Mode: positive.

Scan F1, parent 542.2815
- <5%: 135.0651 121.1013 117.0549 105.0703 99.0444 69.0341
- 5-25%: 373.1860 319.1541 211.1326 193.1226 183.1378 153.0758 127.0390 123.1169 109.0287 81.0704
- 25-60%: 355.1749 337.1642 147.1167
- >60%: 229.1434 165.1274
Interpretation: Likely formula C23H40O13 ([M+NH4]+, ion C23H44NO13+). Likely class: Saccharolipids. (p = 0.96). RT 301 s.
Peak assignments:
- m/z 229.1434 C12H21O4+
- m/z 211.1326 C12H19O3+
- m/z 193.1226 C12H17O2+
- m/z 183.1378 C11H19O2+
- m/z 165.1274 C11H17O+
- m/z 153.0758 C5H13O5+
- m/z 147.1167 C11H15+
- m/z 135.0651 C5H11O4+
- m/z 127.0390 C6H7O3+
- m/z 123.1169 C9H15+
- m/z 121.1013 C9H13+
- m/z 117.0549 C5H9O3+
- m/z 109.0287 C6H5O2+
- m/z 105.0703 C8H9+
- m/z 99.0444 C5H7O2+
- m/z 81.0704 C6H9+
- m/z 69.0341 C4H5O+

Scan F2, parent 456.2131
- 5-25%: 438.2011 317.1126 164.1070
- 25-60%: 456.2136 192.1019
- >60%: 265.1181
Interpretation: The ion is C24H30N3O6+. (p = 0.96). RT 290 s.
Peak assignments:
- m/z 456.2136 C24H30N3O6+ (precursor)
- m/z 438.2011 C24H28N3O5+ (H2O lost)
- m/z 317.1126 C16H17N2O5+
- m/z 265.1181 C13H17N2O4+
- m/z 192.1019 C11H14NO2+
- m/z 164.1070 C10H14NO+

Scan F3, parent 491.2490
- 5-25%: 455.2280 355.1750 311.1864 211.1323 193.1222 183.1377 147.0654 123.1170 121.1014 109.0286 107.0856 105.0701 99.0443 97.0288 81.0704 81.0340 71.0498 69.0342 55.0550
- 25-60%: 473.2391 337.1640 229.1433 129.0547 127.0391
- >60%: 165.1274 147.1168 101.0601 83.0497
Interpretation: The ion is C23H39O11+. (p = 0.98). RT 312 s.
Peak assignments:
- m/z 473.2391 C23H37O10+ (H2O lost)
- m/z 455.2280 C23H35O9+ (2 H2O lost)
- m/z 355.1750 C18H27O7+
- m/z 311.1864 C17H27O5+
- m/z 229.1433 C12H21O4+
- m/z 211.1323 C12H19O3+
- m/z 193.1222 C12H17O2+
- m/z 183.1377 C11H19O2+
- m/z 165.1274 C11H17O+
- m/z 147.1168 C11H15+
- m/z 147.0654 C6H11O4+
- m/z 129.0547 C6H9O3+
- m/z 127.0391 C6H7O3+
- m/z 123.1170 C9H15+
- m/z 121.1014 C9H13+
- m/z 109.0286 C6H5O2+
- m/z 107.0856 C8H11+
- m/z 105.0701 C8H9+
- m/z 101.0601 C5H9O2+
- m/z 99.0443 C5H7O2+
- m/z 97.0288 C5H5O2+
- m/z 83.0497 C5H7O+
- m/z 81.0704 C6H9+
- m/z 81.0340 C5H5O+
- m/z 71.0498 C4H7O+
- m/z 69.0342 C4H5O+
- m/z 55.0550 C4H7+

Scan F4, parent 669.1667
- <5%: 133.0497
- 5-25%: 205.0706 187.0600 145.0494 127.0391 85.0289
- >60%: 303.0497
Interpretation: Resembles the [M+H]+ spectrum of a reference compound (O=c1c(OC2OC(CO)C(OC3OC(CO)C(O)C(O)C3O)C(O)C2O)c(-c2ccc(O)c(O)c2)oc2cc(O)cc(O)c12, m/z 627.1556); the precursor differs by +C2H2O. That gives C29H32O18 ([M+H]+). The formula is firmer than the structure. RT 276 s.
Peak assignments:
- m/z 303.0497 C15H11O7+
- m/z 205.0706 C8H13O6+
- m/z 187.0600 C8H11O5+
- m/z 145.0494 C6H9O4+
- m/z 133.0497 C5H9O4+
- m/z 127.0391 C6H7O3+
- m/z 85.0289 C4H5O2+

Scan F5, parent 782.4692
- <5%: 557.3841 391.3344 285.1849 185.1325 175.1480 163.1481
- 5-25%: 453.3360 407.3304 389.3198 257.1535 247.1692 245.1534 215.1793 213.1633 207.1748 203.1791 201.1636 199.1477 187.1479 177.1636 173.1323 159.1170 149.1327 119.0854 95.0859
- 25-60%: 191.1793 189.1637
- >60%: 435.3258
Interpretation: Likely formula C41H64O13 ([M+NH4]+, ion C41H68NO13+). Likely class: Prenol lipids. (p = 0.99). RT 313 s.
Peak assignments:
- m/z 557.3841 C34H53O6+
- m/z 453.3360 C30H45O3+
- m/z 435.3258 C30H43O2+
- m/z 407.3304 C29H43O+
- m/z 389.3198 C29H41+
- m/z 285.1849 C19H25O2+
- m/z 257.1535 C17H21O2+
- m/z 247.1692 C16H23O2+
- m/z 245.1534 C16H21O2+
- m/z 215.1793 C16H23+
- m/z 213.1633 C16H21+
- m/z 207.1748 C14H23O+
- m/z 203.1791 C15H23+
- m/z 201.1636 C15H21+
- m/z 199.1477 C15H19+
- m/z 191.1793 C14H23+
- m/z 189.1637 C14H21+
- m/z 187.1479 C14H19+
- m/z 185.1325 C14H17+
- m/z 177.1636 C13H21+
- m/z 175.1480 C13H19+
- m/z 173.1323 C13H17+
- m/z 163.1481 C12H19+
- m/z 159.1170 C12H15+
- m/z 149.1327 C11H17+
- m/z 119.0854 C9H11+
- m/z 95.0859 C7H11+

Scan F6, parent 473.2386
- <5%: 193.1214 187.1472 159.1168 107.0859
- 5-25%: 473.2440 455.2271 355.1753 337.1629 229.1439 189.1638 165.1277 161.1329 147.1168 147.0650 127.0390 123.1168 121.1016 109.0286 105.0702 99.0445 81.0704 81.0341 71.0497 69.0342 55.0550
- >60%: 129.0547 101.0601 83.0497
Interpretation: Best ion formula, uncertain: C23H37O10+. (p = 0.76). RT 313 s.
Peak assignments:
- m/z 473.2440 C23H37O10+ (precursor)
- m/z 455.2271 C23H35O9+ (H2O lost)
- m/z 355.1753 C18H27O7+
- m/z 229.1439 C12H21O4+
- m/z 189.1638 C14H21+
- m/z 165.1277 C11H17O+
- m/z 161.1329 C12H17+
- m/z 159.1168 C12H15+
- m/z 147.1168 C11H15+
- m/z 147.0650 C6H11O4+
- m/z 129.0547 C6H9O3+
- m/z 127.0390 C6H7O3+
- m/z 123.1168 C9H15+
- m/z 121.1016 C9H13+
- m/z 109.0286 C6H5O2+
- m/z 107.0859 C8H11+
- m/z 105.0702 C8H9+
- m/z 101.0601 C5H9O2+
- m/z 99.0445 C5H7O2+
- m/z 83.0497 C5H7O+
- m/z 81.0704 C6H9+
- m/z 81.0341 C5H5O+
- m/z 71.0497 C4H7O+
- m/z 69.0342 C4H5O+
- m/z 55.0550 C4H7+

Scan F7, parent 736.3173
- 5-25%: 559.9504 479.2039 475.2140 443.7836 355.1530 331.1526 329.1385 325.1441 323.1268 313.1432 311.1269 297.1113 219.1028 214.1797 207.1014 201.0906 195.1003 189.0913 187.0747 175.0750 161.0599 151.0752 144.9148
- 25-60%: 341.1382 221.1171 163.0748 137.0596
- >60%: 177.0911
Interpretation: Likely formula C36H46O15 ([M+NH4]+, ion C36H50NO15+). (p = 0.95). RT 283 s.
Peak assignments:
- m/z 355.1530 C21H23O5+
- m/z 341.1382 C20H21O5+
- m/z 329.1385 C19H21O5+
- m/z 325.1441 C20H21O4+
- m/z 323.1268 C20H19O4+
- m/z 313.1432 C19H21O4+
- m/z 311.1269 C19H19O4+
- m/z 297.1113 C18H17O4+
- m/z 221.1171 C13H17O3+
- m/z 219.1028 C13H15O3+
- m/z 214.1797 C12H24NO2+
- m/z 207.1014 C12H15O3+
- m/z 201.0906 C13H13O2+
- m/z 189.0913 C12H13O2+
- m/z 187.0747 C12H11O2+
- m/z 177.0911 C11H13O2+
- m/z 175.0750 C11H11O2+
- m/z 163.0748 C10H11O2+
- m/z 161.0599 C10H9O2+
- m/z 151.0752 C9H11O2+
- m/z 137.0596 C8H9O2+

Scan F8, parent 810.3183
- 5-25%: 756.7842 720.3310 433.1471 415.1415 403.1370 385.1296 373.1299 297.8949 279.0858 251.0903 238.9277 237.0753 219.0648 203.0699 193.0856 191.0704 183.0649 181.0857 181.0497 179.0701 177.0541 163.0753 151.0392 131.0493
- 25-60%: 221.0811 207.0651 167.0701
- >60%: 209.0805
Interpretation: The ion is C38H52NO18+. (p = 0.99). RT 282 s.
Peak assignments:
- m/z 433.1471 C32H19NO+•
- m/z 403.1370 C31H17N+•
- m/z 385.1296 C21H21O7+
- m/z 373.1299 C20H21O7+
- m/z 279.0858 C14H15O6+
- m/z 237.0753 C12H13O5+
- m/z 221.0811 C12H13O4+
- m/z 219.0648 C12H11O4+
- m/z 209.0805 C11H13O4+
- m/z 207.0651 C11H11O4+
- m/z 203.0699 C12H11O3+
- m/z 193.0856 C11H13O3+
- m/z 191.0704 C11H11O3+
- m/z 183.0649 C9H11O4+
- m/z 181.0857 C10H13O3+
- m/z 181.0497 C9H9O4+
- m/z 179.0701 C10H11O3+
- m/z 177.0541 C10H9O3+
- m/z 167.0701 C9H11O3+
- m/z 163.0753 C10H11O2+
- m/z 151.0392 C8H7O3+
- m/z 131.0493 C9H7O+

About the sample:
Source: Sanguisorba minor
Instrument: Orbitrap Fusion
Setting: botanical garden, adult live plants
Material: leaf
Study: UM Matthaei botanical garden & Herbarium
